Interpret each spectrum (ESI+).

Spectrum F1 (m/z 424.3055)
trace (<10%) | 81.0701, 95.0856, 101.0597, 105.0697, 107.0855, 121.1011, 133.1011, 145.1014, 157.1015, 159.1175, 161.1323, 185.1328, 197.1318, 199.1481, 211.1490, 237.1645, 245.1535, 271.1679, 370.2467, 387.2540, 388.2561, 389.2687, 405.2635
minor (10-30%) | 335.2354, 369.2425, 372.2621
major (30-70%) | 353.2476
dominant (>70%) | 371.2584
C24H38O5, [M+NH4]+: 3-Dehydrocholic acid or an isomer (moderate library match). CC(CCC(=O)O)C1CCC2C3C(O)CC4CC(=O)CCC4(C)C3CC(O)C12C. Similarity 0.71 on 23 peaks. tR 252 s.

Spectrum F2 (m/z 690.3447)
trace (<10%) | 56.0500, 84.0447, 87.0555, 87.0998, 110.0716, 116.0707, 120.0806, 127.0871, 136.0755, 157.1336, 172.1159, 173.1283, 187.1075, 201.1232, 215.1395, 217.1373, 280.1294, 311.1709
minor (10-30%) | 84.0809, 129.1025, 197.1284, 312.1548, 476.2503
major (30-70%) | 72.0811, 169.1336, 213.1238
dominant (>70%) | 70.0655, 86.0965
Ion C32H48N7O10+, likely [M+H]+ of C32H47N7O10; structure open. Class: Carboxylic acids and derivatives. tR 180 s.
Possible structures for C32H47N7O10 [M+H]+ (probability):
  CC(C)C(N)C(=O)NC(CC(=O)O)C(=O)N1CCCC1C(=O)NC(C(=O)NC(CC(N)=O)C(=O)NC(Cc1ccccc1)C(=O)O)C(C)C (in silico) 15%
  none of these 85%

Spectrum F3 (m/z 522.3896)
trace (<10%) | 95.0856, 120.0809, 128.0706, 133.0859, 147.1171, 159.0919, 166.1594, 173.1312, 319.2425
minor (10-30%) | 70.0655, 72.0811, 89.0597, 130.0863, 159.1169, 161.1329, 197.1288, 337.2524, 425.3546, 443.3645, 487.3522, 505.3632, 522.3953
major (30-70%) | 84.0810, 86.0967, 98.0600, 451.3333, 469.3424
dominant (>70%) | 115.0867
The ion is C29H52N3O5+. Class: Steroids and steroid derivatives. tR 240 s.
Possible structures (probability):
  CC(CCC(=O)NCCCCNC(N)=O)C1CCC2C3C(O)C(O)C4CC(O)CCC4(C)C3CCC12C as [M+H]+ 30%
  CC(CCC(=O)NC(CCCN)C(=O)O)C1CCC2C3C(O)CC4CC(=O)CCC4(C)C3CCC12C as [M+NH4]+ (in silico) 3%
  none of these 67%

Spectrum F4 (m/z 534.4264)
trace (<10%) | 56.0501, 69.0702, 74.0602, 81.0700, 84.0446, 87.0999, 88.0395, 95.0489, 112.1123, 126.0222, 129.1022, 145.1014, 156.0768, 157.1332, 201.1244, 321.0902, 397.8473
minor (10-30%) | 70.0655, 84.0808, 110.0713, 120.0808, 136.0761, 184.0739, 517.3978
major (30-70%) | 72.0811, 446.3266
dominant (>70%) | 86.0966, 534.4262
The ion is C31H56N3O4+. Class: Steroids and steroid derivatives. tR 206 s.

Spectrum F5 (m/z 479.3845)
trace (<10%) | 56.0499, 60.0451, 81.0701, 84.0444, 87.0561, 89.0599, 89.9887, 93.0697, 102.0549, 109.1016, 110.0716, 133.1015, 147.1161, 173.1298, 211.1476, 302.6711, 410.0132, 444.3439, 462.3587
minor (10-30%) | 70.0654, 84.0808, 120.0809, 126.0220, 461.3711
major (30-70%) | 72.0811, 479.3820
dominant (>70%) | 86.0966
Ion C28H51N2O4+, likely [M+H]+ of C28H50N2O4; structure open. tR 219 s.
Possible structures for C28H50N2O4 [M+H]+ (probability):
  CC(CCC(=O)NCCCCN)C1CCC2C3C(O)C(O)C4CC(O)CCC4(C)C3CCC12C (in silico) 15%
  none of these 85%

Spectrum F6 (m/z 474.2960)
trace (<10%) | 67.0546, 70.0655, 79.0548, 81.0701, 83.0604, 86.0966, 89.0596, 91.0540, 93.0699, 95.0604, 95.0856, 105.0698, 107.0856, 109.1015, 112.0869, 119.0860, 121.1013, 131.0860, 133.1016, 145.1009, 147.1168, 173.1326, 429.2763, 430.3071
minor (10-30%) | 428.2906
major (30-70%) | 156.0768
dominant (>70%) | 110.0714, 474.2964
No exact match. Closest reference: a known compound, CC12CCC(O)CC1=CCC1C2CCC2(C)C(NC(Cc3cnc[nH]3)C(=O)O)CCC12 ([M+H]+ 428.2908), shifted by +46.0055 (+CH2O2). Ion C26H40N3O5+, neutral C26H39N3O5. The scaffold is a hypothesis. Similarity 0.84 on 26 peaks. tR 240 s.

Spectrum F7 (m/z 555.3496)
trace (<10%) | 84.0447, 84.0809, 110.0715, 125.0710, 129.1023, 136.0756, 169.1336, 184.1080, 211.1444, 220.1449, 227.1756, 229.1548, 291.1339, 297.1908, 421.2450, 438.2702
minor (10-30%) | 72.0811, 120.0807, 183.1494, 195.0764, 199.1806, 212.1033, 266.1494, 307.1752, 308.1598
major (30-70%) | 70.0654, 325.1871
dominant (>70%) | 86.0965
Ion C26H47N6O7+, likely [M+H]+ of C26H46N6O7; structure open. tR 190 s.

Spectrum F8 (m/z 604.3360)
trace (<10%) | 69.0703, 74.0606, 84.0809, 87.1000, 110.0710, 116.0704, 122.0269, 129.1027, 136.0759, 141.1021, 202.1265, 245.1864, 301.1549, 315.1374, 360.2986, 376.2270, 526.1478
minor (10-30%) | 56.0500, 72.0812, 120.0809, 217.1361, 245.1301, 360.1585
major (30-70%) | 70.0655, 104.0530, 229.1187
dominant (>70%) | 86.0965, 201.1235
Ion C27H50N5O8S+, likely [M+H]+ of C27H49N5O8S; structure open. Class: Carboxylic acids and derivatives. tR 228 s.

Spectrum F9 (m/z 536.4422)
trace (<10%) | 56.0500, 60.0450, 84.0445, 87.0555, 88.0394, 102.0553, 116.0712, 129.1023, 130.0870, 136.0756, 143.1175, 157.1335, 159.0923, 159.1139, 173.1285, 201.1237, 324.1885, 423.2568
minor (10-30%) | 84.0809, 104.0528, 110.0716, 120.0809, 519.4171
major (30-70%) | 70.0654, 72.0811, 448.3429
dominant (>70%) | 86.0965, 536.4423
The ion is C31H58N3O4+. tR 200 s.

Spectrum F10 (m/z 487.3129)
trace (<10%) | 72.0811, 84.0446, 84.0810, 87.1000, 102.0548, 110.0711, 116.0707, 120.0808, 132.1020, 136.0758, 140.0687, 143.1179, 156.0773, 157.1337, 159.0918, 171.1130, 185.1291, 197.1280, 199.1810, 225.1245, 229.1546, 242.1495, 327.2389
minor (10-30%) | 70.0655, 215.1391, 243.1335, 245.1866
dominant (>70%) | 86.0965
Ion C23H43N4O7+, likely [M+H]+ of C23H42N4O7; structure open. tR 203 s.

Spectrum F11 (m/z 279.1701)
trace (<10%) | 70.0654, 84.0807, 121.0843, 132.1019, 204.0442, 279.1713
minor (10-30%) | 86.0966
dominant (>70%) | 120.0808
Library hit: H-Phe-Leu-OH; C15H22N2O3; [M+H]+; CC(C)CC(NC(=O)C(N)Cc1ccccc1)C(=O)O. The spectrum does not separate it from Phenylalanylisoleucine (CCC(C)C(NC(=O)C(N)Cc1ccccc1)C(=O)O). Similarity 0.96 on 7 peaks. tR 199 s.

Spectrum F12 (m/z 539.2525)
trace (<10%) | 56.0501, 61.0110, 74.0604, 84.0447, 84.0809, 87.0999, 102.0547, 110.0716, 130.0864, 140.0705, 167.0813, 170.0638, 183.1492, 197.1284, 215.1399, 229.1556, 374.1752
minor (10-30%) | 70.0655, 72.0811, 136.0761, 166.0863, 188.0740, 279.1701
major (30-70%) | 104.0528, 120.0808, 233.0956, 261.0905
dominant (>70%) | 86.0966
Ion C25H39N4O7S+, likely [M+H]+ of C25H38N4O7S; structure open. Class: Polypeptides. tR 208 s.
Possible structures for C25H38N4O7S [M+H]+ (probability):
  CCC(C)C(NC(=O)C(CCC(=O)O)NC(=O)C(N)CCSC)C(=O)NC(Cc1ccccc1)C(=O)O (in silico) 8%
  CSCCC(N)C(=O)NC(CCC(=O)O)C(=O)NC(CC(C)C)C(=O)NC(Cc1ccccc1)C(=O)O (in silico) 3%
  none of these 89%

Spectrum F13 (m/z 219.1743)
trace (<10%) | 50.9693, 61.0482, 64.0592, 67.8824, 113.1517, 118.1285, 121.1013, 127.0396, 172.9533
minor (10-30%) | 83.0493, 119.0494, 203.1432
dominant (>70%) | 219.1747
The ion is C15H23O+. tR 248 s.
Possible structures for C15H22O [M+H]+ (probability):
  Curlone, C=C1C=CC(C(C)CC(=O)C=C(C)C)CC1 13%
  2-methyl-6-(4-methylcyclohexa-2,5-dien-1-yl)hept-2-en-4-one, CC(C)=CC(=O)CC(C)C1C=CC(C)C=C1 4%
  alpha-Atlantone, CC(C)=CC(=O)C=C(C)C1CC=C(C)CC1 4%
  none of these 79%

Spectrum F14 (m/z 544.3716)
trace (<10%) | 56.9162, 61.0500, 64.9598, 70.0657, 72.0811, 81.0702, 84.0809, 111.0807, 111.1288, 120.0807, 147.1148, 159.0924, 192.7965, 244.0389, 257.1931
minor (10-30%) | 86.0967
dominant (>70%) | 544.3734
The ion is C29H51N3NaO5+. This ion alone may not settle the call. tR 239 s.

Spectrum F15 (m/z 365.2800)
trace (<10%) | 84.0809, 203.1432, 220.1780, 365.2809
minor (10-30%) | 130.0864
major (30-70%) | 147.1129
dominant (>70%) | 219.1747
Ion C21H37N2O3+, likely [M+H]+ of C21H36N2O3; structure open. Class: Carboxylic acids and derivatives. tR 218 s.
Possible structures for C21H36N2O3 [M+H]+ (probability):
  CC(C)(C)c1cc(CNCCCCC(N)C(=O)O)cc(C(C)(C)C)c1O (in silico) 20%
  none of these 80%

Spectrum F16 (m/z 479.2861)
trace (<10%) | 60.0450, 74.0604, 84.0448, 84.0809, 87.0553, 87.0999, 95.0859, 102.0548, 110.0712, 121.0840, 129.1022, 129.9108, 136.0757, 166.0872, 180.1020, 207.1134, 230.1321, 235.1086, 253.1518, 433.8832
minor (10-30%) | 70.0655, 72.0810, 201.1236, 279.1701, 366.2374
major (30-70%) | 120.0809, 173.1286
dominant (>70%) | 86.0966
Ion C24H39N4O6+, likely [M+H]+ of C24H38N4O6; structure open. tR 208 s.
Possible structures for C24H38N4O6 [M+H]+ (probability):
  CCC(C)C(NC(=O)C(NC(=O)C(N)C(C)O)C(C)C)C(=O)NC(Cc1ccccc1)C(=O)O (in silico) 14%
  CC(C)CC(NC(=O)C(NC(=O)C(N)C(C)O)C(C)C)C(=O)NC(Cc1ccccc1)C(=O)O (in silico) 5%
  none of these 81%

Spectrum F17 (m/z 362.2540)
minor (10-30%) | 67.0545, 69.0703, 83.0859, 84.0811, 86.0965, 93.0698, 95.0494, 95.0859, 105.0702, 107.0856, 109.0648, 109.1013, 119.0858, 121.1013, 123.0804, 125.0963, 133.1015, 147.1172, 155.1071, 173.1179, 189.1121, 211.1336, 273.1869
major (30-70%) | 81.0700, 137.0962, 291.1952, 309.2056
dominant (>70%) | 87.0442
The ion is C18H36NO6+. tR 205 s.

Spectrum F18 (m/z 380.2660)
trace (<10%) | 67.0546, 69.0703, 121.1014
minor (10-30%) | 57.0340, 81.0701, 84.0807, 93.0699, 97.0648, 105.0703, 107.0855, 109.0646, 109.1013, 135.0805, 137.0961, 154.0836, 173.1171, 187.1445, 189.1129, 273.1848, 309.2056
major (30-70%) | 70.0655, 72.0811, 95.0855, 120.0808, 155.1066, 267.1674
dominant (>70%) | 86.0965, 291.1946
The ion is C18H38NO7+. tR 186 s.

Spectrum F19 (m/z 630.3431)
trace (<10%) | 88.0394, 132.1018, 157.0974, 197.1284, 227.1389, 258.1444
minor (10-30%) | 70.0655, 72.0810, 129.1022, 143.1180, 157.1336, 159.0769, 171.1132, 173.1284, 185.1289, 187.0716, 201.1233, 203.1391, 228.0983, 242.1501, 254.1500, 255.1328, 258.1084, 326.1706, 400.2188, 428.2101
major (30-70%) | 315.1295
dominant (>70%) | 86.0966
Ion C27H48N7O10+, likely [M+H]+ of C27H47N7O10; structure open. tR 181 s.

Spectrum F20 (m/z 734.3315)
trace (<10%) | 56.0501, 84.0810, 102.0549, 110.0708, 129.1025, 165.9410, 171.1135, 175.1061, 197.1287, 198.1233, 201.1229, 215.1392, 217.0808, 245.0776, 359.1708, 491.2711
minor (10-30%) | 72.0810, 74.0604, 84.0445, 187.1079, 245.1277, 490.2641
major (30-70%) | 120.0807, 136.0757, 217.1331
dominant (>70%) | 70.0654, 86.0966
Ion C33H48N7O12+, likely [M+H]+ of C33H47N7O12; structure open. tR 199 s.

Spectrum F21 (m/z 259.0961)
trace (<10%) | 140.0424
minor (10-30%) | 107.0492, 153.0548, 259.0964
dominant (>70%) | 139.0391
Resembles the [M+H]+ spectrum of Equol (Oc1ccc(C2COc3cc(O)ccc3C2)cc1, m/z 243.1016); the precursor differs by +O. That gives C15H14O4 ([M+H]+). The link is tentative. tR 209 s.

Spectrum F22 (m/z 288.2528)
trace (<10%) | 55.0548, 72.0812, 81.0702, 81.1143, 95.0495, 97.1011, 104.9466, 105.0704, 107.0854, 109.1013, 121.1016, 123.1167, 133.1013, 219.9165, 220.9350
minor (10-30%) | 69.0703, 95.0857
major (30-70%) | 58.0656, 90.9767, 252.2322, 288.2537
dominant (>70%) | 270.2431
Ion C16H34NO3+, likely [M+H]+ of C16H33NO3; structure open. tR 248 s.
